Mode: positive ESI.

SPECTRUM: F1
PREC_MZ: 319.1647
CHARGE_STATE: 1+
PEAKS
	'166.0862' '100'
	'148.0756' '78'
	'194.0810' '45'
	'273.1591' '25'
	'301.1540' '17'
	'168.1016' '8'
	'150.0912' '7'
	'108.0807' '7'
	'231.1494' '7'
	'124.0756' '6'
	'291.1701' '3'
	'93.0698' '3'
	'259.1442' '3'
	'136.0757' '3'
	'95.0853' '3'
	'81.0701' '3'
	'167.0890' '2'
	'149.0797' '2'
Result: Ion C17H23N2O4+, likely [M+H]+ of C17H22N2O4; structure open. Observed at 3.5 min.
Peak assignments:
- 301.1540: C17H21N2O3+
- 273.1591: C16H21N2O2+
- 231.1494: C14H19N2O+
- 194.0810: C10H12NO3+
- 168.1016: C9H14NO2+
- 166.0862: C9H12NO2+
- 150.0912: C9H12NO+
- 148.0756: C9H10NO+
- 124.0756: C7H10NO+
- 108.0807: C7H10N+

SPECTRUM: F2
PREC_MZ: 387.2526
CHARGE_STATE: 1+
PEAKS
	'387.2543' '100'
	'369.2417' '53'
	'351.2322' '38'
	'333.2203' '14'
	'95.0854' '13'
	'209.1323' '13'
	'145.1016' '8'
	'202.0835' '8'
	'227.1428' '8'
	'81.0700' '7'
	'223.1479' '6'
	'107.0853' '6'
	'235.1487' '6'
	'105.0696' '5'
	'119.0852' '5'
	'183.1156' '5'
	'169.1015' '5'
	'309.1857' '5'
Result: Composition C24H35O4+; not identified further. Observed at 3.6 min.
Peak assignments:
- 387.2543: precursor
- 369.2417: C24H33O3+
- 351.2322: C24H31O2+
- 333.2203: C24H29O+
- 309.1857: C21H25O2+
- 227.1428: C16H19O+
- 223.1479: C17H19+
- 209.1323: C16H17+
- 169.1015: C13H13+
- 145.1016: C11H13+
- 119.0852: C9H11+
- 107.0853: C8H11+
- 105.0696: C8H9+
- 95.0854: C7H11+
- 81.0700: C6H9+

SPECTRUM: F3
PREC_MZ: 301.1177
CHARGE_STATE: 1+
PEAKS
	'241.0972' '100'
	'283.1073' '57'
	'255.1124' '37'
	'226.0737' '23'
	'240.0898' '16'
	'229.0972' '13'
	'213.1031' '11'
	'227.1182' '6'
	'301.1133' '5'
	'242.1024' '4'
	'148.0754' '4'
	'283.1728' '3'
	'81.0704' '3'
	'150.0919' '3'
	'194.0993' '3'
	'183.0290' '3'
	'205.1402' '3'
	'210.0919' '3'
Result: Ion C16H17N2O4+, likely [M+H]+ of C16H16N2O4; structure open. Observed at 3.6 min.
Ranked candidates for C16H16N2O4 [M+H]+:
- C=CC1=C(C)C(=CC2=NC(=O)C(CCC(=O)O)=C2C)NC1=O, p=0.16
- other, p=0.84
Peak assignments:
- 283.1073: C16H15N2O3+
- 255.1124: C15H15N2O2+
- 241.0972: C14H13N2O2+
- 240.0898: C14H12N2O2+•
- 229.0972: C13H13N2O2+
- 227.1182: C14H15N2O+
- 226.0737: C13H10N2O2+•
- 213.1031: C13H13N2O+

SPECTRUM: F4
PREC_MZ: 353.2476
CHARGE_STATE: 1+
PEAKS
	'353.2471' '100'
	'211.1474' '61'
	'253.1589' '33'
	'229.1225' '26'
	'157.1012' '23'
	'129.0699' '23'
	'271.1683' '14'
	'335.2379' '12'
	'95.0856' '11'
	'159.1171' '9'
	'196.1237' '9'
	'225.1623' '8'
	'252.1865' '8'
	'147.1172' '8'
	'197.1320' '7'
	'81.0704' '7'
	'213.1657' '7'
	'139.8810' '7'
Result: Ion formula probably C24H33O2+. Likely class: Steroids and steroid derivatives. Observed at 3.6 min.
Peak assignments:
- 353.2471: precursor
- 335.2379: C24H31O+
- 271.1683: C18H23O2+
- 253.1589: C18H21O+
- 252.1865: C19H24+•
- 229.1225: C15H17O2+
- 211.1474: C16H19+
- 197.1320: C15H17+
- 196.1237: C15H16+•
- 159.1171: C12H15+
- 157.1012: C12H13+
- 147.1172: C11H15+
- 129.0699: C10H9+
- 95.0856: C7H11+
- 81.0704: C6H9+

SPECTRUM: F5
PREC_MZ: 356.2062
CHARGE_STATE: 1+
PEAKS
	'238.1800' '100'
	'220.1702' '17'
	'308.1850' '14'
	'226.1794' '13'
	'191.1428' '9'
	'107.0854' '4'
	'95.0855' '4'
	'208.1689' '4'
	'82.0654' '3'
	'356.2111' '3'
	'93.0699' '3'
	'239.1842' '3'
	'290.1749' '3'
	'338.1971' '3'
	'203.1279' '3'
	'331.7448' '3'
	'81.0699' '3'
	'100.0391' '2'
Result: Ion formula probably C18H30NO6+. Observed at 3.6 min.
Peak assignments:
- 308.1850: C17H26NO4+
- 238.1800: C14H24NO2+
- 226.1794: C13H24NO2+
- 220.1702: C14H22NO+
- 191.1428: C13H19O+
- 107.0854: C8H11+
- 95.0855: C7H11+

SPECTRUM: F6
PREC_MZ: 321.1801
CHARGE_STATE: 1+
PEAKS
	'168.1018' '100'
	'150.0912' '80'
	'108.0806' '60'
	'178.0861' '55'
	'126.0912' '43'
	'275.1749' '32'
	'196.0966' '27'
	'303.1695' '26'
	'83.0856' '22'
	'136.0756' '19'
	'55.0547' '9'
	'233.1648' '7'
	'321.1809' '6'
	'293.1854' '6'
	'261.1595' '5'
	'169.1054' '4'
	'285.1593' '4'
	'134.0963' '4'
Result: Ion C17H25N2O4+, likely [M+H]+ of C17H24N2O4; structure open. Observed at 3.7 min.
Peak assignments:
- 321.1809: precursor
- 303.1695: C17H23N2O3+
- 293.1854: C16H25N2O3+
- 285.1593: C17H21N2O2+
- 275.1749: C16H23N2O2+
- 261.1595: C15H21N2O2+
- 233.1648: C14H21N2O+
- 196.0966: C10H14NO3+
- 178.0861: C10H12NO2+
- 168.1018: C9H14NO2+
- 150.0912: C9H12NO+
- 136.0756: C8H10NO+
- 126.0912: C7H12NO+
- 108.0806: C7H10N+
- 83.0856: C6H11+
- 55.0547: C4H7+

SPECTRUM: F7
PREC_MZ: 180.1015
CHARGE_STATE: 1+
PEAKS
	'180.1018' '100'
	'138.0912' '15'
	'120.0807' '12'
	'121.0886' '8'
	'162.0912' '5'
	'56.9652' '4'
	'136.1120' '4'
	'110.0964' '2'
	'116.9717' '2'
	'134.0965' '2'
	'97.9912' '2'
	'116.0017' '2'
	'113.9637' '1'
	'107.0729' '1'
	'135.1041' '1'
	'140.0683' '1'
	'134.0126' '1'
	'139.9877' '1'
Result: Composition C10H14NO2+; not identified further. Observed at 3.7 min.
Peak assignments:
- 180.1018: precursor
- 162.0912: C10H12NO+
- 138.0912: C8H12NO+
- 136.1120: C9H14N+
- 134.0965: C9H12N+
- 121.0886: C8H11N+•
- 120.0807: C8H10N+
- 110.0964: C7H12N+

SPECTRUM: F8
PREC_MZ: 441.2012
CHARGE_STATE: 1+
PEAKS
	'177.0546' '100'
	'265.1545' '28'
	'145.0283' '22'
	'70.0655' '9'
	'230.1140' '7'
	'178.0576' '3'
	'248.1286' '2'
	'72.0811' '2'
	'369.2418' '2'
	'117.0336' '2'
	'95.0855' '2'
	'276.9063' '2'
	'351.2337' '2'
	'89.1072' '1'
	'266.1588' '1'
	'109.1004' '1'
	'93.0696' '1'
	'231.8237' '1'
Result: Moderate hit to Diferuloyl putrescine, COc1cc(C=CC(=O)NCCCCNC(=O)C=Cc2ccc(O)c(OC)c2)ccc1O; C24H28N2O6 as [M+H]+. The formula is firmer than the structure. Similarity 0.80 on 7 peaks. Observed at 3.7 min.
Peak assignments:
- 265.1545: C14H21N2O3+
- 248.1286: C14H18NO3+
- 177.0546: C10H9O3+
- 145.0283: C9H5O2+
- 117.0336: C8H5O+

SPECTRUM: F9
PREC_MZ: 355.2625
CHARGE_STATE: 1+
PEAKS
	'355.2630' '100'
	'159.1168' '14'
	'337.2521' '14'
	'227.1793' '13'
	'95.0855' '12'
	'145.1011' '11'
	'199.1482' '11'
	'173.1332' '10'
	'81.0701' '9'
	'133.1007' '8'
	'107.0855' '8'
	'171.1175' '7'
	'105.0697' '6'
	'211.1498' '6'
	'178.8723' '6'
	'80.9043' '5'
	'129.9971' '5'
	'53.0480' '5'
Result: Composition C24H35O2+; not identified further. Likely class: Steroids and steroid derivatives. Observed at 3.7 min.
Peak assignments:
- 355.2630: precursor
- 337.2521: C24H33O+
- 227.1793: C17H23+
- 199.1482: C15H19+
- 173.1332: C13H17+
- 171.1175: C13H15+
- 159.1168: C12H15+
- 145.1011: C11H13+
- 133.1007: C10H13+
- 107.0855: C8H11+
- 105.0697: C8H9+
- 95.0855: C7H11+
- 81.0701: C6H9+

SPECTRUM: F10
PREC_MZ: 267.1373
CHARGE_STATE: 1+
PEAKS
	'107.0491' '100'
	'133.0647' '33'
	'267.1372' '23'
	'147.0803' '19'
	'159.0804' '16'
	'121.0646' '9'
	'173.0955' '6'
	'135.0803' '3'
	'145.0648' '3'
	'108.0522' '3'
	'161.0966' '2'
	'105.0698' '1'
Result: Composition C18H19O2+; not identified further. Observed at 3.7 min.
Peak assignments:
- 267.1372: precursor
- 173.0955: C12H13O+
- 159.0804: C11H11O+
- 147.0803: C10H11O+
- 133.0647: C9H9O+
- 121.0646: C8H9O+
- 107.0491: C7H7O+

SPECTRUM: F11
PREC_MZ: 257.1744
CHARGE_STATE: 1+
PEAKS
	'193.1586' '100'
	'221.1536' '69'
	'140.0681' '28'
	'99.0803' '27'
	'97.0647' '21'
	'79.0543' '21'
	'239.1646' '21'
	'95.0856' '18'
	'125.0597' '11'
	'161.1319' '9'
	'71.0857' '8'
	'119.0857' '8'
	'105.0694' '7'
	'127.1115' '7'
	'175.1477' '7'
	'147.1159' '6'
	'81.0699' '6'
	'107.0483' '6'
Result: Composition C14H25O4+; not identified further. Observed at 3.7 min.
Peak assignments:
- 239.1646: C14H23O3+
- 221.1536: C14H21O2+
- 193.1586: C13H21O+
- 175.1477: C13H19+
- 161.1319: C12H17+
- 147.1159: C11H15+
- 127.1115: C8H15O+
- 125.0597: C7H9O2+
- 119.0857: C9H11+
- 107.0483: C7H7O+
- 105.0694: C8H9+
- 99.0803: C6H11O+
- 97.0647: C6H9O+
- 95.0856: C7H11+
- 81.0699: C6H9+
- 79.0543: C6H7+
- 71.0857: C5H11+

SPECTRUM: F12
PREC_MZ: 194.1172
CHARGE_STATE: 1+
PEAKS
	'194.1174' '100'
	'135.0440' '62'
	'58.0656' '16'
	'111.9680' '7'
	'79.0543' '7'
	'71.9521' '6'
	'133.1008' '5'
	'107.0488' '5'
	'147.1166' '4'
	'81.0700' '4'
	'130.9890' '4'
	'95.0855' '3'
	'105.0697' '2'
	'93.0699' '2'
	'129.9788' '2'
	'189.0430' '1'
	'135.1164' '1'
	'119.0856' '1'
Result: Composition C11H16NO2+; not identified further. Observed at 3.7 min.
Ranked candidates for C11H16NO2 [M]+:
- (4-carboxyphenyl)methyl-trimethylazanium, C[N+](C)(C)Cc1ccc(C(=O)O)cc1, p=0.30
- other, p=0.70
Peak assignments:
- 194.1174: precursor
- 135.0440: C8H7O2+
- 133.1008: C10H13+
- 107.0488: C7H7O+
- 95.0855: C7H11+
- 81.0700: C6H9+
- 79.0543: C6H7+
- 58.0656: C3H8N+

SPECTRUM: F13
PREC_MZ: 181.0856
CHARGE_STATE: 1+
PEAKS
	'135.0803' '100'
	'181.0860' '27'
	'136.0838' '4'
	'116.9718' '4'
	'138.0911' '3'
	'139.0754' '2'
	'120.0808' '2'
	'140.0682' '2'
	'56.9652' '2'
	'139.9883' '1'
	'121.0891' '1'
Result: Ion C10H13O3+, likely [M+H]+ of C10H12O3; structure open. Observed at 3.8 min.
Peak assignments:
- 181.0860: precursor
- 135.0803: C9H11O+

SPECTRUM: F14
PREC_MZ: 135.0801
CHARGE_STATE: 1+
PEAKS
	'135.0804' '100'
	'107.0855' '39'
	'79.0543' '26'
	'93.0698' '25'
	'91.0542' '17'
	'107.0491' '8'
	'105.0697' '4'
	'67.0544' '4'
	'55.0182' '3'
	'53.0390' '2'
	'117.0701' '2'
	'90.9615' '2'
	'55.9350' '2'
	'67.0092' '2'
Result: Composition C9H11O+; not identified further. Possibly an in-source product of F13. Observed at 3.8 min.
Peak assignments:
- 135.0804: precursor
- 117.0701: C9H9+
- 107.0855: C8H11+
- 107.0491: C7H7O+
- 105.0697: C8H9+
- 93.0698: C7H9+
- 91.0542: C7H7+
- 79.0543: C6H7+
- 67.0544: C5H7+
- 55.0182: C3H3O+
- 53.0390: C4H5+

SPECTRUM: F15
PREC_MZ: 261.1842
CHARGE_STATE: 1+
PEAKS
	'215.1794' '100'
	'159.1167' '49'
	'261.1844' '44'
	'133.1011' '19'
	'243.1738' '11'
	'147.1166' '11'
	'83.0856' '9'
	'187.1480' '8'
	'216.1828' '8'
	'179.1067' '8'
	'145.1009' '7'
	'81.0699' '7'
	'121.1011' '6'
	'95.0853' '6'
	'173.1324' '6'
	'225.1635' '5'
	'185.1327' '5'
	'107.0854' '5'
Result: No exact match. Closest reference: (5xi,9xi,13alpha)-Pimara-7,15-dien-18-oic acid, C=CC1(C)CCC2C(=CCC3C(C)(C(=O)O)CCCC23C)C1 ([M+H]+ 303.2319), shifted by -42.0470 (-C3H6). Ion C17H25O2+, neutral C17H24O2. The link is tentative. Observed at 3.8 min.
Peak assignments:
- 261.1844: precursor
- 243.1738: C17H23O+
- 225.1635: C17H21+
- 215.1794: C16H23+
- 187.1480: C14H19+
- 185.1327: C14H17+
- 179.1067: C11H15O2+
- 173.1324: C13H17+
- 159.1167: C12H15+
- 147.1166: C11H15+
- 145.1009: C11H13+
- 133.1011: C10H13+
- 121.1011: C9H13+
- 107.0854: C8H11+
- 95.0853: C7H11+
- 83.0856: C6H11+
- 81.0699: C6H9+

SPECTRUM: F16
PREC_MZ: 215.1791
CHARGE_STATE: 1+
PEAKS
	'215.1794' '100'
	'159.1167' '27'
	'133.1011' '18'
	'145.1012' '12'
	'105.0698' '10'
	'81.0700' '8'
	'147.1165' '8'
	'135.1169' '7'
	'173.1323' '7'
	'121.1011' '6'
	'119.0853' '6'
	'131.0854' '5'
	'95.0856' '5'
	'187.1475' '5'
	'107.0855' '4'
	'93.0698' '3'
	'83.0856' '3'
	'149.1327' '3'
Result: Composition C16H23+; not identified further. Observed at 3.8 min.
Peak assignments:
- 215.1794: precursor
- 187.1475: C14H19+
- 173.1323: C13H17+
- 159.1167: C12H15+
- 149.1327: C11H17+
- 147.1165: C11H15+
- 145.1012: C11H13+
- 135.1169: C10H15+
- 133.1011: C10H13+
- 131.0854: C10H11+
- 121.1011: C9H13+
- 119.0853: C9H11+
- 107.0855: C8H11+
- 105.0698: C8H9+
- 95.0856: C7H11+
- 93.0698: C7H9+
- 83.0856: C6H11+
- 81.0700: C6H9+

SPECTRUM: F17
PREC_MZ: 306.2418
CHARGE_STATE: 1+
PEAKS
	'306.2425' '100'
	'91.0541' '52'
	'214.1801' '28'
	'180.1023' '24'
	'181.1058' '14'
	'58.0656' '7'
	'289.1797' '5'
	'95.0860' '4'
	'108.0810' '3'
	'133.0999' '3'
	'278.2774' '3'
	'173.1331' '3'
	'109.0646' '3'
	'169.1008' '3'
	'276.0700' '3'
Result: Ion C19H32NO2+, likely [M]+ of C19H32NO2; structure open. Likely class: Benzene and substituted derivatives. Observed at 3.8 min.
Ranked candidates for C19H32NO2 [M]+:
- C[N+](C)(CCCCCCCCCC(=O)O)Cc1ccccc1 (in silico), p=0.21
- other, p=0.79
Peak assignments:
- 306.2425: precursor
- 214.1801: C12H24NO2+
- 180.1023: C10H14NO2+
- 173.1331: C13H17+
- 109.0646: C7H9O+
- 108.0810: C7H10N+
- 95.0860: C7H11+
- 91.0541: C7H7+
- 58.0656: C3H8N+

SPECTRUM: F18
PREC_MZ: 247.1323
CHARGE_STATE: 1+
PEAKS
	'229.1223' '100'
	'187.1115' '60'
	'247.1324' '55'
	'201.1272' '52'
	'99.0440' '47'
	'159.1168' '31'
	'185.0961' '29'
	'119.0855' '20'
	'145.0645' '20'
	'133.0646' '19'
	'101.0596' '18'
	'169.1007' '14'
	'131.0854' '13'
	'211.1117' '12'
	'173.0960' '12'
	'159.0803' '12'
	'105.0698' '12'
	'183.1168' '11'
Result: Composition C15H19O3+; not identified further. Observed at 3.8 min.
Peak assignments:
- 247.1324: precursor
- 229.1223: C15H17O2+
- 211.1117: C15H15O+
- 201.1272: C14H17O+
- 187.1115: C13H15O+
- 185.0961: C13H13O+
- 183.1168: C14H15+
- 173.0960: C12H13O+
- 169.1007: C13H13+
- 159.1168: C12H15+
- 159.0803: C11H11O+
- 145.0645: C10H9O+
- 133.0646: C9H9O+
- 131.0854: C10H11+
- 119.0855: C9H11+
- 105.0698: C8H9+
- 101.0596: C5H9O2+
- 99.0440: C5H7O2+

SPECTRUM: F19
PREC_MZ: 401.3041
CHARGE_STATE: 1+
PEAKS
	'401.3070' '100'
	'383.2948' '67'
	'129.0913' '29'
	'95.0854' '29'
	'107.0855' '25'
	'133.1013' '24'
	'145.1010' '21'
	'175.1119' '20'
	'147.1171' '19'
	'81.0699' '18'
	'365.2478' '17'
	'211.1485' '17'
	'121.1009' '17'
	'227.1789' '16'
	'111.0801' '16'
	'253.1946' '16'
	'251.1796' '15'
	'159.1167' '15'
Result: Composition C26H41O3+; not identified further. Observed at 3.8 min.
Peak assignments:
- 401.3070: precursor
- 383.2948: C26H39O2+
- 253.1946: C19H25+
- 227.1789: C17H23+
- 211.1485: C16H19+
- 175.1119: C12H15O+
- 159.1167: C12H15+
- 147.1171: C11H15+
- 145.1010: C11H13+
- 133.1013: C10H13+
- 129.0913: C7H13O2+
- 121.1009: C9H13+
- 111.0801: C7H11O+
- 107.0855: C8H11+
- 95.0854: C7H11+
- 81.0699: C6H9+

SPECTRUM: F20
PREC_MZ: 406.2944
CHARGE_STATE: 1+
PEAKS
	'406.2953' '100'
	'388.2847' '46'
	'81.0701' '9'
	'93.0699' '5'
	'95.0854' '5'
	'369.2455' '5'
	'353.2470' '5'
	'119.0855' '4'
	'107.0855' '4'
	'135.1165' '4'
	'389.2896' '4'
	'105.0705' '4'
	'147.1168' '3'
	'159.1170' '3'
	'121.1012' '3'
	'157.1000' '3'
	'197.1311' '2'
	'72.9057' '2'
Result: Composition C24H40NO4+; not identified further. Observed at 3.8 min.
Ranked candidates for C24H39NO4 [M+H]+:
- CC(CCC(=O)O)C1CCC2C3NC(=O)CC4CC(O)CCC4(C)C3CCC12C, p=0.14
- CC(CCC(=O)O)C1CCC2C3C(=NO)CC4CC(O)CCC4(C)C3CCC12C, p=0.04
- CC(CCC(=O)O)C1CCC2C3CCC4CC(O)CCC4(C)C3CC(=O)NC12C, p=0.04
- other, p=0.78
Peak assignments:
- 406.2953: precursor
- 388.2847: C24H38NO3+
- 353.2470: C24H33O2+
- 159.1170: C12H15+
- 147.1168: C11H15+
- 135.1165: C10H15+
- 121.1012: C9H13+
- 119.0855: C9H11+
- 107.0855: C8H11+
- 105.0705: C8H9+
- 95.0854: C7H11+
- 93.0699: C7H9+
- 81.0701: C6H9+

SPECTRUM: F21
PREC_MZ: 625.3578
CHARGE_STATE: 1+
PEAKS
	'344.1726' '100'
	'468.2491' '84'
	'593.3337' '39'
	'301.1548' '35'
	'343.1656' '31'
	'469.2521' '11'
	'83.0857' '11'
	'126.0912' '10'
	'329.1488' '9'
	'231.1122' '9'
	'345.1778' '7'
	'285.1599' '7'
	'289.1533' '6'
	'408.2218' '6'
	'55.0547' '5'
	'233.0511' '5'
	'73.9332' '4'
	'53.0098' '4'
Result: Ion C34H49N4O7+, likely [M+H]+ of C34H48N4O7; structure open. Likely class: Tetrapyrroles and derivatives. Observed at 3.8 min.
Peak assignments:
- 593.3337: C33H45N4O6+
- 468.2491: C26H34N3O5+
- 344.1726: C19H24N2O4+•
- 343.1656: C19H23N2O4+
- 329.1488: C18H21N2O4+
- 301.1548: C17H21N2O3+
- 285.1599: C17H21N2O2+
- 233.0511: C6H9N4O6+
- 231.1122: C13H15N2O2+
- 126.0912: C7H12NO+
- 83.0857: C6H11+
- 55.0547: C4H7+

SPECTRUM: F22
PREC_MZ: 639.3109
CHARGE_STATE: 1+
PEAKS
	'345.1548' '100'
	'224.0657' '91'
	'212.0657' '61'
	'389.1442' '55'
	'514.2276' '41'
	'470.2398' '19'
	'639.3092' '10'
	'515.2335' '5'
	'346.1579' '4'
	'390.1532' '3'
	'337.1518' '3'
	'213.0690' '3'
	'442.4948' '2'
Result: Unassigned. Observed at 3.8 min.

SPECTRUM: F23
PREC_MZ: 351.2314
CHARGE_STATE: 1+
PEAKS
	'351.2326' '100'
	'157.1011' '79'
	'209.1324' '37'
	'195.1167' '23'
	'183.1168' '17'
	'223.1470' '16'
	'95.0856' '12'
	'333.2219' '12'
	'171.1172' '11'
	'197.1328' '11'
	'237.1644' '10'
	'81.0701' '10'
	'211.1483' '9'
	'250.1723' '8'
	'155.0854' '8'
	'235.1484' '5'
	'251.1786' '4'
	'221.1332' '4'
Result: Composition C24H31O2+; not identified further. Observed at 3.9 min.
Peak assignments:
- 351.2326: precursor
- 333.2219: C24H29O+
- 251.1786: C19H23+
- 250.1723: C19H22+•
- 237.1644: C18H21+
- 235.1484: C18H19+
- 221.1332: C17H17+
- 211.1483: C16H19+
- 209.1324: C16H17+
- 197.1328: C15H17+
- 195.1167: C15H15+
- 183.1168: C14H15+
- 171.1172: C13H15+
- 157.1011: C12H13+
- 155.0854: C12H11+
- 95.0856: C7H11+
- 81.0701: C6H9+

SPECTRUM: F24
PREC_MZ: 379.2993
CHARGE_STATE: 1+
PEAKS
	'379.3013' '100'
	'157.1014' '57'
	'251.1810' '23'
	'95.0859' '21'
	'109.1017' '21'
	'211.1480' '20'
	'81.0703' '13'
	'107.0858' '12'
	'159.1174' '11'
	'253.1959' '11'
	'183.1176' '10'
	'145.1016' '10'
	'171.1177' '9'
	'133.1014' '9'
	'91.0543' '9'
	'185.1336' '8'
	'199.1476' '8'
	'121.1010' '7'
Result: Composition C27H39O+; not identified further. Likely class: Steroids and steroid derivatives. Observed at 3.9 min.
Peak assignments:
- 379.3013: precursor
- 253.1959: C19H25+
- 211.1480: C16H19+
- 199.1476: C15H19+
- 183.1176: C14H15+
- 171.1177: C13H15+
- 159.1174: C12H15+
- 157.1014: C12H13+
- 145.1016: C11H13+
- 133.1014: C10H13+
- 121.1010: C9H13+
- 109.1017: C8H13+
- 107.0858: C8H11+
- 95.0859: C7H11+
- 91.0543: C7H7+
- 81.0703: C6H9+

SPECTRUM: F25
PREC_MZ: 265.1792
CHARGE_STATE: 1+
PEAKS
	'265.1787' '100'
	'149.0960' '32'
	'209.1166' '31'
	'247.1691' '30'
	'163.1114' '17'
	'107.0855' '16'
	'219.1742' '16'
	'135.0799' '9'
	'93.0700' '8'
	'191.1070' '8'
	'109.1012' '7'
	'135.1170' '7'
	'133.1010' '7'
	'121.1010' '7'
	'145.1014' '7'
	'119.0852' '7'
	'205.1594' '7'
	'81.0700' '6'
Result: Composition C16H25O3+; not identified further. Observed at 3.9 min.
Peak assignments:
- 265.1787: precursor
- 247.1691: C16H23O2+
- 219.1742: C15H23O+
- 209.1166: C12H17O3+
- 205.1594: C14H21O+
- 191.1070: C12H15O2+
- 163.1114: C11H15O+
- 149.0960: C10H13O+
- 145.1014: C11H13+
- 135.1170: C10H15+
- 135.0799: C9H11O+
- 133.1010: C10H13+
- 121.1010: C9H13+
- 119.0852: C9H11+
- 109.1012: C8H13+
- 107.0855: C8H11+
- 93.0700: C7H9+
- 81.0700: C6H9+

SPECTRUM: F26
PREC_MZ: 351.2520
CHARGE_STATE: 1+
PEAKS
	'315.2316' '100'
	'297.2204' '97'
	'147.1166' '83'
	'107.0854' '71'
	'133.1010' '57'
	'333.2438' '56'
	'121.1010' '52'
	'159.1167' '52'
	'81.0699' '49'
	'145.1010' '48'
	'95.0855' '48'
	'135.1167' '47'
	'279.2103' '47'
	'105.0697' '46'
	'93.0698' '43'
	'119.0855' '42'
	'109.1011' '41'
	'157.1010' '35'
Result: Ion C21H35O4+, likely [M+H]+ of C21H34O4; structure open. Likely class: Steroids and steroid derivatives. Observed at 4.0 min.
Ranked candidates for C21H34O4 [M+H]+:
- 3alpha,20alpha,21-Trihydroxy-5beta-pregnane-11-one, CC12CC(=O)C3C(CCC4CC(O)CCC43C)C1CCC2C(O)CO, p=0.30
- Pregnanetriolone, CC(O)C1(O)CCC2C3CCC4CC(O)CCC4(C)C3C(=O)CC21C, p=0.07
- other, p=0.63
Peak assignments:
- 315.2316: C21H31O2+
- 297.2204: C21H29O+
- 279.2103: C21H27+
- 159.1167: C12H15+
- 157.1010: C12H13+
- 147.1166: C11H15+
- 145.1010: C11H13+
- 135.1167: C10H15+
- 133.1010: C10H13+
- 121.1010: C9H13+
- 119.0855: C9H11+
- 109.1011: C8H13+
- 107.0854: C8H11+
- 105.0697: C8H9+
- 95.0855: C7H11+
- 93.0698: C7H9+
- 81.0699: C6H9+

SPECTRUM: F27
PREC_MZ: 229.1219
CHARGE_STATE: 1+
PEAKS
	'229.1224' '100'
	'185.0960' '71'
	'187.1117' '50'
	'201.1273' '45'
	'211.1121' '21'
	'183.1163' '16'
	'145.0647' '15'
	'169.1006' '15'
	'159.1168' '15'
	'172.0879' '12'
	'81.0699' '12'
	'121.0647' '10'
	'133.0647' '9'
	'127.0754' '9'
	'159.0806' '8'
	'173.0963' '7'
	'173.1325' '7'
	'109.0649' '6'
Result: Composition C15H17O2+; not identified further. Observed at 4.0 min.
Peak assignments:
- 229.1224: precursor
- 211.1121: C15H15O+
- 201.1273: C14H17O+
- 187.1117: C13H15O+
- 185.0960: C13H13O+
- 183.1163: C14H15+
- 173.1325: C13H17+
- 173.0963: C12H13O+
- 172.0879: C12H12O+•
- 169.1006: C13H13+
- 159.1168: C12H15+
- 159.0806: C11H11O+
- 145.0647: C10H9O+
- 133.0647: C9H9O+
- 127.0754: C7H11O2+
- 121.0647: C8H9O+
- 109.0649: C7H9O+
- 81.0699: C6H9+

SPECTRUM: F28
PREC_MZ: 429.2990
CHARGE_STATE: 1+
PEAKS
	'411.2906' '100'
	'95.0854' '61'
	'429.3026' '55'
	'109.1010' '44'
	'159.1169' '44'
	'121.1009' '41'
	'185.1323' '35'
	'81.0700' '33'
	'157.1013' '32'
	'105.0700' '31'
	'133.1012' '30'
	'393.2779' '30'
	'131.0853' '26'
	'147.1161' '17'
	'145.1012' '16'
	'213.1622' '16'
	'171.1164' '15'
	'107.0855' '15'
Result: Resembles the [M+H]+ spectrum of 9-acetyl-17-hydroxy-10,14-dimethyl-20-oxahexacyclo[11.9.0.0<2,10>.0<4,9>.0<14, 19>.0<19,21>]docosane (CC(=O)C12CCCCC1CC1C3CC4OC45CC(O)CCC5(C)C3CCC12C, m/z 387.2894); the precursor differs by +C2H2O. That gives C27H40O4 ([M+H]+). The formula is firmer than the structure. Observed at 4.0 min.
Peak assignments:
- 429.3026: precursor
- 411.2906: C27H39O3+
- 393.2779: C27H37O2+
- 185.1323: C14H17+
- 171.1164: C13H15+
- 159.1169: C12H15+
- 157.1013: C12H13+
- 147.1161: C11H15+
- 145.1012: C11H13+
- 133.1012: C10H13+
- 131.0853: C10H11+
- 121.1009: C9H13+
- 109.1010: C8H13+
- 107.0855: C8H11+
- 105.0700: C8H9+
- 95.0854: C7H11+
- 81.0700: C6H9+

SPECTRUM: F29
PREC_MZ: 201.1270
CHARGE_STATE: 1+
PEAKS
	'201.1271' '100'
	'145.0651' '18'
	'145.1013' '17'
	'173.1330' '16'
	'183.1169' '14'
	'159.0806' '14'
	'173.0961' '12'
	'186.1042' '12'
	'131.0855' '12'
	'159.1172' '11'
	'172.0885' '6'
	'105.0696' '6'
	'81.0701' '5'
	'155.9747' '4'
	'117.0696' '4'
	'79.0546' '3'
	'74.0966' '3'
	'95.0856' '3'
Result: Composition C14H17O+; not identified further. May be an in-source fragment of F27. Observed at 4.0 min.
Peak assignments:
- 201.1271: precursor
- 186.1042: C13H14O+•
- 183.1169: C14H15+
- 173.1330: C13H17+
- 173.0961: C12H13O+
- 172.0885: C12H12O+•
- 159.1172: C12H15+
- 159.0806: C11H11O+
- 145.1013: C11H13+
- 145.0651: C10H9O+
- 131.0855: C10H11+
- 117.0696: C9H9+
- 105.0696: C8H9+
- 95.0856: C7H11+
- 81.0701: C6H9+
- 79.0546: C6H7+

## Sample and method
Organism or sample type: Rattus norvegicus
Mass spectrometer: Q Exactive
Preparation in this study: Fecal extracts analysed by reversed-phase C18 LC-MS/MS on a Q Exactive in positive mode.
Sample metadata: material: feces; setting: normal light-dark cycle; treatment: prebiotic diet
Project: ONR Primary - Rat - fecal
Repository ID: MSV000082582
